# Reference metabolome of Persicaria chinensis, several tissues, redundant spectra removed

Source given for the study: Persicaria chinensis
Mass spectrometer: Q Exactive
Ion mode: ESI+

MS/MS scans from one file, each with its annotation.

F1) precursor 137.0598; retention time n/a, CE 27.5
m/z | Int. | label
91.055 | 100 | C7H7+ loss of CH2O2
119.049 | 28 | C8H7O+ loss of H2O
137.059 | 21 | C8H9O2+ (precursor)
65.039 | 7 | C5H5+ loss of C3H4O2
121.065 | 6 | 
92.058 | 6 | 
Assignment: The ion is C8H9O2+. (p = 1.00)

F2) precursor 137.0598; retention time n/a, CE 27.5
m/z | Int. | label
109.065 | 100 | C7H9O+ loss of CO
94.042 | 72 | C6H6O+•
137.059 | 17 | C8H9O2+ (precursor)
53.040 | 15 | C4H5+ loss of C4H4O2
95.050 | 13 | C6H7O+ loss of C2H2O
79.055 | 7 | C6H7+ loss of C2H2O2
105.045 | 6 | 
107.050 | 6 | C7H7O+ loss of CH2O
110.068 | 5 | 
91.055 | 4 | C7H7+ loss of CH2O2
81.071 | 3 | 
Assignment: The ion is C8H9O2+. (p = 1.00)

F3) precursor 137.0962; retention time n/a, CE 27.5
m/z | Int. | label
137.096 | 100 | C9H13O+ (precursor)
122.073 | 70 | C8H10O+•
67.055 | 29 | C5H7+ loss of C4H6O
121.065 | 22 | C8H9O+ loss of CH4
81.071 | 14 | C6H9+ loss of C3H4O
109.102 | 10 | C8H13+ loss of CO
79.055 | 10 | C6H7+ loss of C3H6O
91.055 | 9 | C7H7+ loss of C2H6O
95.050 | 7 | C6H7O+ loss of C3H6
69.071 | 7 | C5H9+ loss of C4H4O
95.086 | 6 | C7H11+ loss of C2H2O
94.042 | 5 | 
93.070 | 4 | C7H9+ loss of C2H4O
122.037 | 4 | 
55.055 | 4 | C4H7+ loss of C5H6O
65.039 | 3 | C5H5+ loss of C4H8O
109.065 | 3 | C7H9O+ loss of C2H4
110.060 | 3 | 
Assignment: Likely formula C9H12O ([M+H]+, ion C9H13O+). (p = 0.95).
Possible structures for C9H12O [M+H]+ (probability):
- Mesitol, Cc1cc(C)c(O)c(C)c1, p=0.40
- 2,4,4-trimethylcyclohexa-2,5-dien-1-one, CC1=CC(C)(C)C=CC1=O, p=0.20
- 2,3,6-Trimethylphenol, Cc1ccc(C)c(O)c1C, p=0.06
- 3,4,5-trimethylphenol, Cc1cc(O)cc(C)c1C, p=0.05
- 2,3,5-trimethylphenol, Cc1cc(C)c(C)c(O)c1, p=0.04
- none of these, p=0.25

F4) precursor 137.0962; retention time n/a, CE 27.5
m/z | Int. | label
122.073 | 100 | C8H10O+•
137.096 | 70 | C9H13O+ (precursor)
107.050 | 31 | C7H7O+ loss of C2H6
67.055 | 29 | C5H7+ loss of C4H6O
109.102 | 29 | C8H13+ loss of CO
119.086 | 18 | C9H11+ loss of H2O
91.055 | 15 | C7H7+ loss of C2H6O
81.071 | 12 | C6H9+ loss of C3H4O
121.065 | 11 | C8H9O+ loss of CH4
95.086 | 7 | C7H11+ loss of C2H2O
79.055 | 7 | C6H7+ loss of C3H6O
123.076 | 6 | 
93.070 | 4 | C7H9+ loss of C2H4O
135.081 | 4 | 
95.050 | 4 | 
Assignment: The ion is C9H13O+. (p = 1.00)

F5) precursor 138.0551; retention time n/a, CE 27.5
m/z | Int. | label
138.055 | 100 | C7H8NO2+ (precursor)
94.066 | 21 | C6H8N+ loss of CO2
110.060 | 19 | C6H8NO+ loss of CO
121.065 | 16 | 
111.044 | 8 | C6H7O2+ loss of HCN
92.058 | 6 | 
92.050 | 5 | C6H6N+ loss of CH2O2
96.045 | 5 | C5H6NO+ loss of C2H2O
65.039 | 5 | C5H5+ loss of C2H3NO2
93.070 | 3 | 
91.055 | 3 | 
68.998 | 3 | C3HO2+ loss of C4H7N
93.034 | 2 | C6H5O+ loss of CH3NO
103.055 | 2 | 
120.053 | 2 | 
67.055 | 1 | C5H7+ loss of C2HNO2
121.029 | 1 | C7H5O2+ loss of NH3
93.058 | 1 | 
Assignment: The ion is C7H8NO2+. Likely class: Pyridines and derivatives. (p = 1.00)

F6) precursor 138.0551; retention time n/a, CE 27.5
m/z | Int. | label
138.055 | 100 | C7H8NO2+ (precursor)
96.045 | 23 | C5H6NO+ loss of C2H2O
78.035 | 6 | C5H4N+ loss of C2H4O2
124.040 | 5 | C6H6NO2+ loss of CH2
108.045 | 5 | C6H6NO+ loss of CH2O
121.065 | 2 | 
110.060 | 2 | C6H8NO+ loss of CO
94.066 | 2 | C6H8N+ loss of CO2
79.042 | 2 | 
111.044 | 2 | C6H7O2+ loss of HCN
93.070 | 2 | 
65.039 | 1 | C5H5+ loss of C2H3NO2
80.050 | 1 | C5H6N+ loss of C2H2O2
111.032 | 1 | 
67.055 | 1 | C5H7+ loss of C2HNO2
68.050 | 1 | C4H6N+ loss of C3H2O2
97.048 | 1 | 
92.050 | 1 | 
Assignment: The ion is C7H8NO2+. Likely class: Pyridines and derivatives. (p = 1.00)

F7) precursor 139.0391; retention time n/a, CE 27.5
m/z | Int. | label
95.050 | 100 | C6H7O+ loss of CO2
121.029 | 60 | C7H5O2+ loss of H2O
53.040 | 16 | C4H5+ loss of C3H2O3
139.039 | 12 | C7H7O3+ (precursor)
98.976 | 11 | 
105.045 | 8 | 
65.039 | 7 | C5H5+ loss of C2H2O3
116.986 | 7 | 
96.053 | 5 | 
111.045 | 5 | C6H7O2+ loss of CO
67.055 | 4 | 
122.032 | 4 | 
Assignment: Likely formula C7H6O3 ([M+H]+, ion C7H7O3+). Likely class: Benzene and substituted derivatives. (p = 0.99).
Possible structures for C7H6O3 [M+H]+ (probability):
- O=C1C=CC(=C(O)O)C=C1 (in silico), p=0.11
- 5-ethenylfuran-3-carboxylic acid, C=Cc1cc(C(=O)O)co1, p=0.05
- 3-oxocyclohexa-1,5-diene-1-carboxylic acid, O=C1C=C(C(=O)O)C=CC1 (in silico), p=0.04
- none of these, p=0.80

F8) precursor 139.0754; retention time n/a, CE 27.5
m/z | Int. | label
139.075 | 100 | C8H11O2+ (precursor)
124.052 | 91 | C7H8O2+•
108.057 | 49 | C7H8O+•
65.039 | 48 | C5H5+ loss of C3H6O2
96.058 | 42 | 
98.976 | 40 | 
111.044 | 32 | C6H7O2+ loss of C2H4
53.003 | 28 | C3HO+ loss of C5H10O
116.986 | 26 | 
95.050 | 21 | C6H7O+ loss of C2H4O
121.029 | 21 | 
94.042 | 20 | C6H6O+•
93.034 | 15 | C6H5O+ loss of C2H6O
109.029 | 14 | C6H5O2+ loss of C2H6
81.034 | 13 | C5H5O+ loss of C3H6O
53.039 | 11 | C4H5+ loss of C4H6O2
56.966 | 11 | 
83.050 | 10 | C5H7O+ loss of C3H4O
Assignment: Likely formula C8H10O2 ([M+H]+, ion C8H11O2+). (p = 0.96)

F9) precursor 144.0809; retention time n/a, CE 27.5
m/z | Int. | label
144.081 | 100 | C10H10N+ (precursor)
117.070 | 23 | C9H9+ loss of HCN
115.055 | 10 | C9H7+ loss of CH3N
91.055 | 5 | C7H7+ loss of C3H3N
103.055 | 4 | C8H7+ loss of C2H3N
117.058 | 3 | C8H7N+•
85.029 | 3 | 
89.039 | 3 | C7H5+ loss of C3H5N
128.050 | 2 | C9H6N+ loss of CH4
81.071 | 2 | 
118.065 | 2 | C8H8N+ loss of C2H2
98.061 | 2 | 
69.034 | 1 | 
97.029 | 1 | 
118.074 | 1 | 
127.054 | 1 | C10H7+ loss of NH3
117.034 | 1 | 
128.062 | 1 | 
Assignment: The ion is C10H10N+. (p = 0.99)

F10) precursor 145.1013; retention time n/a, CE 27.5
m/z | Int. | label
145.101 | 100 | C11H13+ (precursor)
105.070 | 90 | C8H9+ loss of C3H4
130.078 | 53 | C10H10+•
117.070 | 45 | C9H9+ loss of C2H4
91.055 | 29 | C7H7+ loss of C4H6
129.070 | 18 | C10H9+ loss of CH4
115.055 | 16 | C9H7+ loss of C2H6
143.086 | 11 | 
128.063 | 9 | 
69.010 | 8 | 
103.055 | 7 | C8H7+ loss of C3H6
106.074 | 5 | 
116.063 | 5 | 
131.081 | 5 | 
79.055 | 4 | C6H7+ loss of C5H6
121.966 | 4 | 
62.930 | 4 | 
118.074 | 3 | 
Assignment: The ion is C11H13+. (p = 1.00)

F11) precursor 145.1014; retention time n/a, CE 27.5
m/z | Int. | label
145.101 | 100 | C11H13+ (precursor)
105.070 | 87 | C8H9+ loss of C3H4
130.078 | 60 | C10H10+•
117.070 | 39 | C9H9+ loss of C2H4
91.055 | 30 | C7H7+ loss of C4H6
115.055 | 16 | C9H7+ loss of C2H6
129.070 | 14 | C10H9+ loss of CH4
143.086 | 10 | 
128.062 | 9 | 
103.055 | 6 | C8H7+ loss of C3H6
89.039 | 4 | C7H5+ loss of C4H8
106.074 | 4 | 
116.062 | 4 | 
85.029 | 4 | 
131.081 | 4 | 
79.055 | 3 | 
Assignment: The ion is C11H13+. (p = 0.99)

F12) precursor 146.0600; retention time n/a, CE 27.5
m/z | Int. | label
118.065 | 100 | C8H8N+ loss of CO
91.055 | 29 | C7H7+ loss of C2HNO
146.060 | 14 | C9H8NO+ (precursor)
117.058 | 7 | 
119.069 | 6 | 
Assignment: The ion is C9H8NO+. (p = 1.00)

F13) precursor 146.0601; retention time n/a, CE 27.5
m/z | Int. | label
146.060 | 100 | C9H8NO+ (precursor)
91.055 | 5 | C7H7+ loss of C2HNO
104.050 | 4 | C7H6N+ loss of C2H2O
118.066 | 4 | C8H8N+ loss of CO
128.050 | 2 | C9H6N+ loss of H2O
95.050 | 1 | 
117.058 | 1 | C8H7N+•
53.040 | 1 | 
77.039 | 1 | C6H5+ phenyl
Assignment: [M+H]+ of 4-Hydroxyquinoline (C9H7NO); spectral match. O=c1cc[nH]c2ccccc12. Compound class: Organoheterocyclic compounds > Quinolines and derivatives.

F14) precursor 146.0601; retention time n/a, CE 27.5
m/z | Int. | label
146.060 | 100 | C9H8NO+ (precursor)
128.050 | 52 | C9H6N+ loss of H2O
91.055 | 23 | C7H7+ loss of C2HNO
119.049 | 20 | C8H7O+ loss of HCN
118.066 | 4 | C8H8N+ loss of CO
65.039 | 2 | C5H5+ loss of C4H3NO
129.053 | 2 | 
Assignment: The ion is C9H8NO+. Likely class: Isoquinolines and derivatives. (p = 1.00)

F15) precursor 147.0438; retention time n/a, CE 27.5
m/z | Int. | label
91.055 | 100 | C7H7+ loss of C2O2
119.049 | 84 | C8H7O+ loss of CO
147.044 | 24 | C9H7O2+ (precursor)
65.039 | 12 | C5H5+ loss of C4H2O2
92.058 | 4 | 
120.053 | 4 | 
Assignment: The ion is C9H7O2+. (p = 1.00)

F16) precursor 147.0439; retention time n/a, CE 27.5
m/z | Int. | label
91.055 | 100 | C7H7+ loss of C2O2
119.049 | 89 | C8H7O+ loss of CO
147.044 | 32 | C9H7O2+ (precursor)
65.039 | 12 | C5H5+ loss of C4H2O2
120.053 | 4 | 
92.058 | 4 | 
Assignment: The ion is C9H7O2+. (p = 1.00)

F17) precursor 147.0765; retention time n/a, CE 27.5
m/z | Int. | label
84.045 | 100 | C4H6NO+ loss of CH5NO2
130.050 | 24 | C5H8NO3+ loss of NH3
56.050 | 3 | C3H6N+ loss of C2H5NO3
102.056 | 3 | C4H8NO2+ loss of CH3NO
Assignment: Glutamine, C5H10N2O3, [M+H]+, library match (level 2). SMILES C(CC(=N)O)C(N)C(=O)O. Compound class: Organic acids and derivatives > Carboxylic acids and derivatives.

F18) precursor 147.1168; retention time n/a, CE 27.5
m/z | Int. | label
119.086 | 100 | C9H11+ loss of C2H4
91.055 | 89 | C7H7+ loss of C4H8
105.070 | 83 | C8H9+ loss of C3H6
147.117 | 46 | C11H15+ (precursor)
119.049 | 39 | 
84.045 | 22 | 
117.070 | 13 | C9H9+ loss of C2H6
55.055 | 11 | C4H7+ loss of C7H8
79.055 | 8 | C6H7+ loss of C5H8
120.089 | 8 | 
65.039 | 6 | C5H5+ loss of C6H10
107.086 | 5 | C8H11+ loss of C3H4
145.101 | 5 | 
103.055 | 5 | C8H7+ loss of C3H8
106.073 | 5 | 
92.058 | 5 | 
132.093 | 4 | 
130.065 | 4 | 
Assignment: The ion is C11H15+. (p = 1.00)

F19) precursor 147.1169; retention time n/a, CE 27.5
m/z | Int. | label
119.086 | 100 | C9H11+ loss of C2H4
105.070 | 87 | C8H9+ loss of C3H6
147.117 | 54 | C11H15+ (precursor)
91.055 | 41 | C7H7+ loss of C4H8
117.070 | 15 | C9H9+ loss of C2H6
55.055 | 10 | C4H7+ loss of C7H8
79.055 | 9 | C6H7+ loss of C5H8
132.093 | 7 | 
120.089 | 6 | 
145.101 | 6 | 
107.086 | 6 | C8H11+ loss of C3H4
106.074 | 4 | 
93.070 | 4 | 
69.071 | 3 | 
Assignment: The ion is C11H15+. (p = 1.00)

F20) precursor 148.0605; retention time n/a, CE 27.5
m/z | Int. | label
84.045 | 100 | C4H6NO+ loss of CH2O2 + H2O
102.056 | 16 | C4H8NO2+ loss of CH2O2
56.050 | 7 | C3H6N+ loss of C2H4O4
130.050 | 6 | C5H8NO3+ loss of H2O
65.039 | 4 | 
121.029 | 4 | 
85.048 | 4 | 
120.045 | 4 | 
133.089 | 3 | 
Assignment: Neutral formula C5H9NO4 ([M+H]+); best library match glutamic acid, SMILES NC(CCC(=O)O)C(=O)O. No standard was run, so an isomer is possible. (Carboxylic acids and derivatives)

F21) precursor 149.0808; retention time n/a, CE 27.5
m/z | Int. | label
71.050 | 100 | C4H7O+ loss of C2H6O3
113.060 | 75 | C6H9O2+ loss of 2 H2O
59.050 | 73 | C3H7O+ loss of C3H6O3
121.029 | 29 | 
67.055 | 27 | C5H7+ loss of CH6O4
65.039 | 26 | C5H5+ loss of CH8O4
103.055 | 19 | 
101.060 | 15 | C5H9O2+ loss of CH4O2
95.050 | 12 | C6H7O+ loss of 3 H2O
121.040 | 9 | 
79.055 | 9 | 
85.065 | 8 | C5H9O+ loss of CH2O2 + H2O
93.070 | 7 | 
93.034 | 6 | 
107.049 | 4 | 
69.071 | 4 | 
114.063 | 3 | 
111.044 | 3 | 
Assignment: Likely formula C6H12O4 ([M+H]+, ion C6H13O4+). (p = 0.99).
Possible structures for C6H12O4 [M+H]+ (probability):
- Mevalonate, CC(O)(CCO)CC(=O)O, p=0.19
- none of these, p=0.81

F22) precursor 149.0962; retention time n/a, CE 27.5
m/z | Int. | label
149.096 | 100 | C10H13O+ (precursor)
91.055 | 87 | C7H7+ loss of C3H6O
121.029 | 69 | 
105.070 | 63 | C8H9+ loss of C2H4O
65.039 | 63 | C5H5+ loss of C5H8O
121.101 | 51 | C9H13+ loss of CO
93.071 | 47 | C7H9+ loss of C3H4O
116.063 | 35 | C9H8+•
79.055 | 35 | C6H7+ loss of C4H6O
131.086 | 31 | C10H11+ loss of H2O
121.065 | 28 | C8H9O+ loss of C2H4
121.040 | 22 | 
93.034 | 15 | C6H5O+ loss of C4H8
119.086 | 13 | C9H11+ loss of CH2O
103.055 | 11 | C8H7+ loss of C2H6O
107.086 | 11 | C8H11+ loss of C2H2O
111.044 | 11 | 
115.055 | 11 | C9H7+ loss of CH6O
Assignment: The ion is C10H13O+. (p = 1.00)

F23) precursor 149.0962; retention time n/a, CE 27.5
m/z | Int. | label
65.039 | 100 | C5H5+ loss of C5H8O
121.029 | 96 | 
121.040 | 37 | 
149.096 | 25 | C10H13O+ (precursor)
91.055 | 24 | C7H7+ loss of C3H6O
93.071 | 23 | C7H9+ loss of C3H4O
107.086 | 23 | C8H11+ loss of C2H2O
79.055 | 22 | C6H7+ loss of C4H6O
93.034 | 20 | C6H5O+ loss of C4H8
105.070 | 17 | C8H9+ loss of C2H4O
111.045 | 13 | 
131.086 | 12 | C10H11+ loss of H2O
121.065 | 11 | C8H9O+ loss of C2H4
69.045 | 10 | 
55.019 | 9 | C3H3O+ loss of C7H10
107.050 | 8 | C7H7O+ loss of C3H6
53.039 | 4 | C4H5+ loss of C6H8O
121.102 | 4 | C9H13+ loss of CO
Assignment: The ion is C10H13O+. (p = 1.00)

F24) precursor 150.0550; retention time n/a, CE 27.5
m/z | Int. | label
132.045 | 100 | C8H6NO+ loss of H2O
104.050 | 11 | C7H6N+ loss of CH2O2
150.055 | 5 | C8H8NO2+ (precursor)
133.048 | 5 | 
122.032 | 3 | 
Assignment: Likely formula C8H7NO2 ([M+H]+, ion C8H8NO2+). (p = 0.95).
Possible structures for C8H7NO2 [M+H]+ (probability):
- 3H-indole-2,3-diol, OC1=Nc2ccccc2C1O, p=0.35
- 3-amino-3H-2-benzofuran-1-one, NC1OC(=O)c2ccccc21, p=0.03
- 2-methanimidoylbenzoic acid, N=Cc1ccccc1C(=O)O, p=0.03
- none of these, p=0.59

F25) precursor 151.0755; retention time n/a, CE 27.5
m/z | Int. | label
151.076 | 100 | C9H11O2+ (precursor)
95.086 | 78 | C7H11+ loss of C2O2
123.081 | 54 | C8H11O+ loss of CO
105.070 | 46 | C8H9+ loss of CH2O2
67.055 | 34 | C5H7+ loss of C4H4O2
133.065 | 28 | C9H9O+ loss of H2O
79.055 | 27 | C6H7+ loss of C3H4O2
81.071 | 14 | C6H9+ loss of C3H2O2
103.055 | 13 | C8H7+ loss of CH4O2
108.058 | 12 | C7H8O+•
93.070 | 12 | C7H9+ loss of C2H2O2
123.044 | 11 | C7H7O2+ loss of C2H4
95.050 | 10 | C6H7O+ loss of C3H4O
91.055 | 9 | C7H7+ loss of C2H4O2
69.034 | 9 | C4H5O+ loss of C5H6O
109.065 | 8 | C7H9O+ loss of C2H2O
53.040 | 5 | C4H5+ loss of C5H6O2
55.055 | 5 | C4H7+ loss of C5H4O2
Assignment: The ion is C9H11O2+. (p = 1.00).
Possible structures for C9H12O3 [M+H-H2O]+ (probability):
- 4-(cyclopenten-1-yl)-4-oxobutanoic acid, O=C(O)CCC(=O)C1=CCCC1, p=0.12
- 3-(4-oxocyclohex-2-en-1-yl)propanoic acid, O=C(O)CCC1C=CC(=O)CC1, p=0.08
- none of these, p=0.80

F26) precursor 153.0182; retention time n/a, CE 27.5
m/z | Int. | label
153.018 | 100 | C7H5O4+ (precursor)
79.019 | 60 | C5H3O+ loss of C2H2O3
143.034 | 42 | 
125.024 | 18 | C6H5O3+ loss of CO
107.013 | 13 | 
97.029 | 9 | C5H5O2+ loss of C2O2
51.024 | 8 | C4H3+ loss of C3H2O4
50.016 | 2 | 
80.022 | 2 | 
69.034 | 2 | 
Assignment: Best structure, with high confidence: Gallic acid, O=C(O)c1cc(O)c(O)c(O)c1 (C7H6O5, [M+H-H2O]+). Likely class: Benzene and substituted derivatives. (p = 0.98).
Possible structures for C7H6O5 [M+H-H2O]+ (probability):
- Gallic acid, O=C(O)c1cc(O)c(O)c(O)c1, p=0.98
- none of these, p=0.02

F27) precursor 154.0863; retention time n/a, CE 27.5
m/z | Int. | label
137.060 | 100 | C8H9O2+ loss of NH3
91.055 | 44 | C7H7+ benzyl/tropylium
119.049 | 25 | C8H7O+ loss of H2O + NH3
138.063 | 3 | 
Assignment: Neutral formula C8H11NO2 ([M+H]+); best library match Dopamine, SMILES NCCc1ccc(O)c(O)c1. Belongs to Benzenoids > Phenols.

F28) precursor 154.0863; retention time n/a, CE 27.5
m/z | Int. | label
137.060 | 100 | C8H9O2+ loss of NH3
91.055 | 44 | C7H7+ benzyl/tropylium
119.050 | 27 | C8H7O+ loss of H2O + NH3
138.063 | 4 | 
Assignment: Dopamine, C8H11NO2, [M+H]+, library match (level 2). SMILES NCCc1ccc(O)c(O)c1. Class: Benzenoids > Phenols.

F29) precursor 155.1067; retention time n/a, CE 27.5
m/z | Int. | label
109.102 | 100 | C8H13+ loss of CH2O2
67.055 | 84 | C5H7+ loss of C4H8O2
81.071 | 26 | C6H9+ loss of C3H6O2
137.096 | 23 | C9H13O+ loss of H2O
111.044 | 15 | C6H7O2+ loss of C3H8
131.962 | 14 | 
149.972 | 13 | 
65.039 | 13 | C5H5+ loss of C4H10O2
150.969 | 10 | 
95.050 | 9 | C6H7O+ loss of C3H8O
99.045 | 9 | C5H7O2+ loss of C4H8
55.055 | 9 | C4H7+ loss of C5H8O2
95.086 | 8 | C7H11+ loss of C2H4O2
72.938 | 8 | 
93.034 | 7 | C6H5O+ loss of C3H10O
97.065 | 7 | C6H9O+ loss of C3H6O
110.072 | 7 | 
132.959 | 7 | 
Assignment: Likely formula C9H14O2 ([M+H]+, ion C9H15O2+). (p = 0.98)
